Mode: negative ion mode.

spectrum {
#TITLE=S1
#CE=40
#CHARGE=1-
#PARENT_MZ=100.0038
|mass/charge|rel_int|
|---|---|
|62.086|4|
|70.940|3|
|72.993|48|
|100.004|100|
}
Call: The ion is C3H2NO3-. tR 9.8 min.

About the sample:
Organism or sample type: Canis lupus familiaris
Mass spectrometer: Thermo Q Exactive Orbitrap
Material: serum
This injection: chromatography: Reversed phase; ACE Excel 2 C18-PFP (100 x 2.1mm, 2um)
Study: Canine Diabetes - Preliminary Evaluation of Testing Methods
